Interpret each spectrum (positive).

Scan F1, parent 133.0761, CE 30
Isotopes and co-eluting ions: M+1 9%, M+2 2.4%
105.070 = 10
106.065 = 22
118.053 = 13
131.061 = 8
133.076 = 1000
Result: C8H9N2+; most likely C8H8N2 as [M+H]+. No structure assigned. Estimated probability 0.97. Retention time: 28 s.
Chance of each structure for C8H8N2 [M+H]+: 5-Methylbenzimidazole, Cc1ccc2nc[nH]c2c1 41% | 7-methyl-5H-cyclopenta[d]pyrimidine, CC1=CCc2cncnc21 8% | 2-methyl-1H-pyrrolo[3,2-c]pyridine, Cc1cc2cnccc2[nH]1 4% | other 47%
Fragment ions: 106.065 = C7H8N+ loss of HCN | 118.053 = C7H6N2+• | 133.076 = C8H9N2+ (precursor)

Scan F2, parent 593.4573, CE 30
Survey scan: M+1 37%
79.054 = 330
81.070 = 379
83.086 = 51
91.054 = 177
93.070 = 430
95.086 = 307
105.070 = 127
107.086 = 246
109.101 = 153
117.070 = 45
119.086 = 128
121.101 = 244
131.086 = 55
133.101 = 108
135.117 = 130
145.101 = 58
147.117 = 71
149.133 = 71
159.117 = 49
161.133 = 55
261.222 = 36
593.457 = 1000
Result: Ion formula C39H61O4+; adduct and structure open. Estimated probability 0.91. Retention time: 212 s.
Fragment ions: 79.054 = C6H7+ | 81.070 = C6H9+ | 83.086 = C6H11+ | 91.054 = C7H7+ | 93.070 = C7H9+ | 95.086 = C7H11+ | 105.070 = C8H9+ | 107.086 = C8H11+ | 109.101 = C8H13+ | 117.070 = C9H9+ | 119.086 = C9H11+ | 121.101 = C9H13+ | 131.086 = C10H11+ | 133.101 = C10H13+ | 135.117 = C10H15+ | 145.101 = C11H13+ | 147.117 = C11H15+ | 149.133 = C11H17+ | 159.117 = C12H15+ | 161.133 = C12H17+ | 261.222 = C18H29O+ | 593.457 = C39H61O4+ (precursor)

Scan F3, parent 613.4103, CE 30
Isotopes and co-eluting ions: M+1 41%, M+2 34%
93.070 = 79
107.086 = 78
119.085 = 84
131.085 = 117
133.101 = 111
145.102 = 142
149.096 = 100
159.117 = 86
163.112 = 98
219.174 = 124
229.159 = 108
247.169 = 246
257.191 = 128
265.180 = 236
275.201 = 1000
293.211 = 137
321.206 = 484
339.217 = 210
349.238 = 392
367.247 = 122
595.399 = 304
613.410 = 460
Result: Ion formula C37H57O7+; adduct and structure open. Estimated probability 0.98. Retention time: 70 s.
Fragment ions: 93.070 = C7H9+ | 107.086 = C8H11+ | 119.085 = C9H11+ | 131.085 = C10H11+ | 133.101 = C10H13+ | 145.102 = C11H13+ | 149.096 = C10H13O+ | 159.117 = C12H15+ | 163.112 = C11H15O+ | 219.174 = C15H23O+ | 229.159 = C16H21O+ | 247.169 = C16H23O2+ | 257.191 = C18H25O+ | 265.180 = C16H25O3+ | 275.201 = C18H27O2+ | 293.211 = C18H29O3+ | 321.206 = C19H29O4+ | 339.217 = C19H31O5+ | 349.238 = C21H33O4+ | 595.399 = C37H55O6+ loss of H2O | 613.410 = C37H57O7+ (precursor)

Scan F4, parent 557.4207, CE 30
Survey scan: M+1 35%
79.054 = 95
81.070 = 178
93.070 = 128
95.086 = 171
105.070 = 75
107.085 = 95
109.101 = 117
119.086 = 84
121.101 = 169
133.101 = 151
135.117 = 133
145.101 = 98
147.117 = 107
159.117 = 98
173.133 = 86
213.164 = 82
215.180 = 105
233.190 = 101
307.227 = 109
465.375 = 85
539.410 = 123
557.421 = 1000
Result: Ion formula C35H57O5+; adduct and structure open. Estimated probability 0.98. Retention time: 212 s.
Fragment ions: 79.054 = C6H7+ | 81.070 = C6H9+ | 93.070 = C7H9+ | 95.086 = C7H11+ | 105.070 = C8H9+ | 107.085 = C8H11+ | 109.101 = C8H13+ | 119.086 = C9H11+ | 121.101 = C9H13+ | 133.101 = C10H13+ | 135.117 = C10H15+ | 145.101 = C11H13+ | 147.117 = C11H15+ | 159.117 = C12H15+ | 173.133 = C13H17+ | 213.164 = C16H21+ | 215.180 = C16H23+ | 233.190 = C16H25O+ | 307.227 = C19H31O3+ | 465.375 = C32H49O2+ loss of C3H8O3 | 539.410 = C35H55O4+ loss of H2O | 557.421 = C35H57O5+ (precursor)

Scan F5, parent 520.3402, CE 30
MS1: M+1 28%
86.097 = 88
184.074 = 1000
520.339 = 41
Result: C26H51NO7P+; most likely C26H50NO7P as [M+H]+. No structure assigned. Class: Glycerophospholipids. Estimated probability 0.92. Retention time: 62 s.
Fragment ions: 86.097 = C5H12N+ | 184.074 = C5H15NO4P+ | 520.339 = C26H51NO7P+ (precursor)

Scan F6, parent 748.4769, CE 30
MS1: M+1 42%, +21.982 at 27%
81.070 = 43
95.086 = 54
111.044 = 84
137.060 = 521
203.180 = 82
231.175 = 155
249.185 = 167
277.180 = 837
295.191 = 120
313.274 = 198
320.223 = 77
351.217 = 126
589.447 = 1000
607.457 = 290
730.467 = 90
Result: Ion formula probably C38H71NO11P+. Estimated probability 0.52. Retention time: 170 s.
Fragment ions: 81.070 = C6H9+ | 95.086 = C7H11+ | 111.044 = C6H7O2+ | 137.060 = C8H9O2+ | 203.180 = C15H23+ | 231.175 = C16H23O+ | 249.185 = C16H25O2+ | 277.180 = C17H25O3+ | 295.191 = C17H27O4+ | 313.274 = C19H37O3+ | 320.223 = C19H30NO3+ | 351.217 = C20H31O5+ | 589.447 = C36H61O6+ loss of C2H10NO5P | 607.457 = C36H63O7+ loss of C2H8NO4P | 730.467 = C38H69NO10P+ loss of H2O

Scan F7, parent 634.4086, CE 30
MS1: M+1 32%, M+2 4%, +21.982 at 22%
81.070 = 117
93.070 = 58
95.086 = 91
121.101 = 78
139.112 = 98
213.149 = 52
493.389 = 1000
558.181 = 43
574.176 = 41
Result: Ion formula C32H61NO9P+; adduct and structure open. Estimated probability 0.98. Retention time: 98 s.
Fragment ions: 81.070 = C6H9+ | 93.070 = C7H9+ | 95.086 = C7H11+ | 121.101 = C9H13+ | 139.112 = C9H15O+ | 213.149 = C12H21O3+ | 493.389 = C30H53O5+ loss of C2H8NO4P

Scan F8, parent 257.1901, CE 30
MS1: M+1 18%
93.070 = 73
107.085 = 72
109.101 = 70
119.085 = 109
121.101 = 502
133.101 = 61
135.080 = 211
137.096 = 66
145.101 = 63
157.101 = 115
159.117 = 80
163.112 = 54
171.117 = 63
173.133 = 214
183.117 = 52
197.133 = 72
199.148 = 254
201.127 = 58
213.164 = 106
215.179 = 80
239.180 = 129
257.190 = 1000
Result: Ion formula C18H25O+; adduct and structure open. Class: Prenol lipids. Estimated probability 1.00. Retention time: 39 s.
Fragment ions: 93.070 = C7H9+ loss of C11H16O | 107.085 = C8H11+ loss of C10H14O | 109.101 = C8H13+ loss of C10H12O | 119.085 = C9H11+ loss of C9H14O | 121.101 = C9H13+ loss of C9H12O | 133.101 = C10H13+ loss of C8H12O | 135.080 = C9H11O+ loss of C9H14 | 137.096 = C9H13O+ loss of C9H12 | 145.101 = C11H13+ loss of C7H12O | 157.101 = C12H13+ loss of C6H12O | 159.117 = C12H15+ loss of C6H10O | 163.112 = C11H15O+ loss of C7H10 | 171.117 = C13H15+ loss of C5H10O | 173.133 = C13H17+ loss of C5H8O | 183.117 = C14H15+ loss of C4H10O | 197.133 = C15H17+ loss of C3H8O | 199.148 = C15H19+ loss of C3H6O | 201.127 = C14H17O+ loss of C4H8 | 213.164 = C16H21+ loss of C2H4O | 215.179 = C16H23+ loss of C2H2O | 239.180 = C18H23+ loss of H2O | 257.190 = C18H25O+ (precursor)

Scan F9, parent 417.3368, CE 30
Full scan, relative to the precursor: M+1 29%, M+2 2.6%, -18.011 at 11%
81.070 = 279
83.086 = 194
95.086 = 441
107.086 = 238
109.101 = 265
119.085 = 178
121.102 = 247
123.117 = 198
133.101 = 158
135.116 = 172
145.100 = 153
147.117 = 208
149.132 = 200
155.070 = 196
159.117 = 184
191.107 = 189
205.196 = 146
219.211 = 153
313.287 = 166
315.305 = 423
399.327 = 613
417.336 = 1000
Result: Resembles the [M+H-H2O]+ spectrum of 7alpha-Hydroxycholesterol (CC(C)CCCC(C)C1CCC2C3C(O)C=C4CC(O)CCC4(C)C3CCC12C, m/z 385.3465); the precursor differs by +O2. 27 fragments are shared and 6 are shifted. Ion formula C27H45O3+. The link is tentative. Retention time: 162 s.
Fragment ions: 81.070 = C6H9+ | 83.086 = C6H11+ | 95.086 = C7H11+ | 107.086 = C8H11+ | 109.101 = C8H13+ | 119.085 = C9H11+ | 121.102 = C9H13+ | 123.117 = C9H15+ | 133.101 = C10H13+ | 135.116 = C10H15+ | 147.117 = C11H15+ | 149.132 = C11H17+ | 159.117 = C12H15+ | 191.107 = C12H15O2+ | 205.196 = C15H25+ | 219.211 = C16H27+ loss of C11H18O3 | 399.327 = C27H43O2+ loss of H2O | 417.336 = C27H45O3+ (precursor)

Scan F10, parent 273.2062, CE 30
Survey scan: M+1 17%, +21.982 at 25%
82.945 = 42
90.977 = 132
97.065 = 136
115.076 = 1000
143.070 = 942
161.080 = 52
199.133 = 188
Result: C15H29O4+; most likely C15H28O4 as [M+H]+. No structure assigned. Estimated probability 0.94. Retention time: 88 s.
Fragment ions: 97.065 = C6H9O+ loss of C9H20O3 | 115.076 = C6H11O2+ loss of C9H18O2 | 143.070 = C7H11O3+ loss of C8H18O | 161.080 = C7H13O4+ loss of C8H16 | 199.133 = C11H19O3+ loss of C4H10O

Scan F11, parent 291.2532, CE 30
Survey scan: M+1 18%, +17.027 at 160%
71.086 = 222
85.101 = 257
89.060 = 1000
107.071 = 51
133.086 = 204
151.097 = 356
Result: Ion formula C16H35O4+; adduct and structure open. Class: Organooxygen compounds. Estimated probability 1.00. Retention time: 75 s.
Fragment ions: 71.086 = C5H11+ | 85.101 = C6H13+ | 107.071 = C4H11O3+ loss of C12H24O | 151.097 = C6H15O4+ loss of C10H20

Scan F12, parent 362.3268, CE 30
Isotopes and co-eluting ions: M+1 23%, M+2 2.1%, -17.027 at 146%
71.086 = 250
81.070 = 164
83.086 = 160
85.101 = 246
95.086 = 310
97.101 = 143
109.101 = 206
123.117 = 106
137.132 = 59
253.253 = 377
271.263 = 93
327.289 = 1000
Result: Tentative: MG 17:0 (C20H40O4, [M+NH4]+). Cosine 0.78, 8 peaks. Retention time: 180 s.
Fragment ions: 71.086 = C5H11+ | 81.070 = C6H9+ | 83.086 = C6H11+ | 85.101 = C6H13+ | 95.086 = C7H11+ | 123.117 = C9H15+ | 327.289 = C20H39O3+ loss of H2O + NH3

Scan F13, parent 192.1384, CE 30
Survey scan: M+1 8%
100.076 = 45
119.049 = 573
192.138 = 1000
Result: Ion formula C12H18NO+; adduct and structure open. Estimated probability 1.00. Retention time: 37 s.
Fragment ions: 100.076 = C5H10NO+ loss of C7H8 | 119.049 = C8H7O+ loss of C4H11N | 192.138 = C12H18NO+ (precursor)

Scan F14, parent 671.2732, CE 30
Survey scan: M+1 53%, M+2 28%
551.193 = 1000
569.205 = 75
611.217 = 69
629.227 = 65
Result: Unassigned. Retention time: 98 s.

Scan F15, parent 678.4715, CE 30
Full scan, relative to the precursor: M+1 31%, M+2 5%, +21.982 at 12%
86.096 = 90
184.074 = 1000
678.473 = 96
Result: Ion formula C35H69NO9P+; adduct and structure open. Estimated probability 0.98. Retention time: 168 s.
Fragment ions: 86.096 = C5H12N+ | 184.074 = C5H15NO4P+ | 678.473 = C35H69NO9P+ (precursor)

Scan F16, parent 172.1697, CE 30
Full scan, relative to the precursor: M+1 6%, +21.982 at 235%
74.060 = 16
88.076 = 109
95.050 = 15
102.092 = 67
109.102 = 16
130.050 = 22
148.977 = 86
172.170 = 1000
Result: C10H22NO+; most likely C10H21NO as [M+H]+. No structure assigned. Estimated probability 0.92. Retention time: 42 s.
Chance of each structure for C10H21NO [M+H]+: Decanamide, CCCCCCCCCC(N)=O 30% | N-pentylpentanamide, CCCCCNC(=O)CCCC 3% | other 67%
Fragment ions: 74.060 = C3H8NO+ loss of C7H14 | 88.076 = C4H10NO+ loss of C6H12 | 102.092 = C5H12NO+ loss of C5H10 | 109.102 = C8H13+ loss of C2H9NO | 172.170 = C10H22NO+ (precursor)

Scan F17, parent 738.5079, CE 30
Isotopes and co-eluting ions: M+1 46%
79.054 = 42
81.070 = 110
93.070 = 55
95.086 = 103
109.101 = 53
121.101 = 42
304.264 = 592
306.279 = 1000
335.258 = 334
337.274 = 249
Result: C41H73NO8P+; most likely C41H72NO8P as [M+H]+. No structure assigned. Estimated probability 0.99. Retention time: 210 s.
Chance of each structure for C41H72NO8P [M+H]+: CCC=CCC=CCC=CCCCCCCCC(=O)OCC(O)COP(=O)(O)OCCNC(=O)CCCCCCCC=CCC=CCCCCC 30% | other 70%
Fragment ions: 79.054 = C6H7+ | 81.070 = C6H9+ | 93.070 = C7H9+ | 95.086 = C7H11+ | 109.101 = C8H13+ | 121.101 = C9H13+ | 304.264 = C20H34NO+ | 306.279 = C20H36NO+ | 335.258 = C21H35O3+ | 337.274 = C21H37O3+

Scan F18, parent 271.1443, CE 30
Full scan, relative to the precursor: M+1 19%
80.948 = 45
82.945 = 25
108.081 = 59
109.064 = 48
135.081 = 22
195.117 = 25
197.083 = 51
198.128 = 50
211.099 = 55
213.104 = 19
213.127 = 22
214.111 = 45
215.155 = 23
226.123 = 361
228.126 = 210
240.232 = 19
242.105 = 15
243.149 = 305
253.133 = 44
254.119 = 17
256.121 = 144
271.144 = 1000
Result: C16H19N2O2+; most likely C16H18N2O2 as [M+H]+. No structure assigned. Estimated probability 0.93. Retention time: 42 s.
Fragment ions: 108.081 = C7H10N+ loss of C9H9NO2 | 109.064 = C7H9O+ loss of C9H10N2O | 135.081 = C9H11O+ loss of C7H8N2O | 195.117 = C15H15+ loss of CH4N2O2 | 197.083 = C13H11NO+• | 198.128 = C14H16N+ loss of C2H3NO2 | 211.099 = C14H13NO+• | 213.127 = C15H17O+ loss of CH2N2O | 214.111 = C13H14N2O+• | 215.155 = C14H19N2+ loss of C2O2 | 226.123 = C15H16NO+ loss of CH3NO | 228.126 = C14H16N2O+• | 243.149 = C15H19N2O+ loss of CO | 253.133 = C16H17N2O+ loss of H2O | 254.119 = C16H16NO2+ loss of NH3 | 256.121 = C15H16N2O2+• | 271.144 = C16H19N2O2+ (precursor)

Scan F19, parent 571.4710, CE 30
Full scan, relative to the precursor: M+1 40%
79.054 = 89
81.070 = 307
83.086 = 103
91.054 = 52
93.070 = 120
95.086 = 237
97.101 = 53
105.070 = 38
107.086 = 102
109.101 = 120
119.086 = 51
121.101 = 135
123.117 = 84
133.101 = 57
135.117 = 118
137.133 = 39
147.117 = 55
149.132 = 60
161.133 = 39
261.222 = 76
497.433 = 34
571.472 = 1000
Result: Ion formula C35H64NaO4+; adduct and structure open. Another ion of the same compound would help confirm this. Estimated probability 0.94. Retention time: 274 s.
Fragment ions: 79.054 = C6H7+ | 81.070 = C6H9+ | 83.086 = C6H11+ | 91.054 = C7H7+ | 93.070 = C7H9+ | 95.086 = C7H11+ | 97.101 = C7H13+ | 105.070 = C8H9+ | 107.086 = C8H11+ | 109.101 = C8H13+ | 119.086 = C9H11+ | 121.101 = C9H13+ | 123.117 = C9H15+ | 133.101 = C10H13+ | 135.117 = C10H15+ | 137.133 = C10H17+ | 147.117 = C11H15+ | 149.132 = C11H17+ | 161.133 = C12H17+ | 261.222 = C18H29O+ | 497.433 = C32H58NaO2+ loss of C3H6O2 | 571.472 = C35H64NaO4+ (precursor)

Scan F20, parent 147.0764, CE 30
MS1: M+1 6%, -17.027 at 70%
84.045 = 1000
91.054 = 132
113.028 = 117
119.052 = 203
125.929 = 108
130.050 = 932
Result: Ion formula C5H11N2O3+; adduct and structure open. Estimated probability 1.00. Retention time: 24 s.
Chance of each structure for C5H10N2O3 [M+H]+: Glutamine, NC(=O)CCC(N)C(=O)O 14% | 2,3-diamino-4-oxopentanoic acid, CC(=O)C(N)C(N)C(=O)O 6% | other 80%
Fragment ions: 84.045 = C4H6NO+ loss of CH5NO2 | 130.050 = C5H8NO3+ loss of NH3

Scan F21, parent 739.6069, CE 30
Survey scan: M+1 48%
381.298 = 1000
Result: Ion formula C42H84NaO8+; adduct and structure open. Estimated probability 0.96. Retention time: 196 s.
Fragment ions: 381.298 = C21H42NaO4+

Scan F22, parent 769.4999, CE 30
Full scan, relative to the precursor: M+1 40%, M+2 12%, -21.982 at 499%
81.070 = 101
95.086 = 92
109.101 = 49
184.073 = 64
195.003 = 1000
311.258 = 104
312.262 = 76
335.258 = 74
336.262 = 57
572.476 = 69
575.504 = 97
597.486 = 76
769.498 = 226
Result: C40H75NaO10P+; most likely C40H75O10P as [M+Na]+. No structure assigned. Estimated probability 0.93. Retention time: 271 s.
Fragment ions: 81.070 = C6H9+ | 95.086 = C7H11+ | 109.101 = C8H13+ | 195.003 = C3H9NaO6P+ | 311.258 = C19H35O3+ | 335.258 = C21H35O3+ | 575.504 = C37H67O4+ loss of C3H8NaO6P | 769.498 = C40H75NaO10P+ (precursor)

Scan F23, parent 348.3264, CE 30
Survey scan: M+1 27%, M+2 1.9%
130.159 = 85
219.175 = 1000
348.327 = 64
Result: Ion formula C23H42NO+; adduct and structure open. Estimated probability 0.99. Retention time: 46 s.
Fragment ions: 130.159 = C8H20N+ | 219.175 = C15H23O+ loss of C8H19N | 348.327 = C23H42NO+ (precursor)

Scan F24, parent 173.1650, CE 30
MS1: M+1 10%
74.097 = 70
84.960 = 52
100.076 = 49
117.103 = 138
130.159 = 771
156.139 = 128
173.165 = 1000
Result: C9H21N2O+; most likely C9H20N2O as [M+H]+. No structure assigned. Estimated probability 0.99. Retention time: 35 s.
Chance of each structure for C9H20N2O [M+H]+: 1,1-dibutylurea, CCCCN(CCCC)C(N)=O 46% | other 54%
Fragment ions: 74.097 = C4H12N+ loss of C5H9NO | 100.076 = C5H10NO+ loss of C4H11N | 117.103 = C5H13N2O+ loss of C4H8 | 130.159 = C8H20N+ loss of HNCO | 156.139 = C9H18NO+ loss of NH3 | 173.165 = C9H21N2O+ (precursor)

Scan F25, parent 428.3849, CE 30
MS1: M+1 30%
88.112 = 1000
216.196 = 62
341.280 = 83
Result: Formula only (level 4): C24H49N3O3, [M+H]+. Retention time: 44 s.
Fragment ions: 88.112 = C5H14N+ | 216.196 = C12H26NO2+ | 341.280 = C19H37N2O3+ loss of C5H13N

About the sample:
Source: Arabidopsis thaliana
Instrument: Thermo Q Exactive HF hybrid Orbitrap
Method: lipidomics, CSH C18, positive mode
Material: plant tissue
Project: Arabidopsis Nit1 knockout metabolomics
Repository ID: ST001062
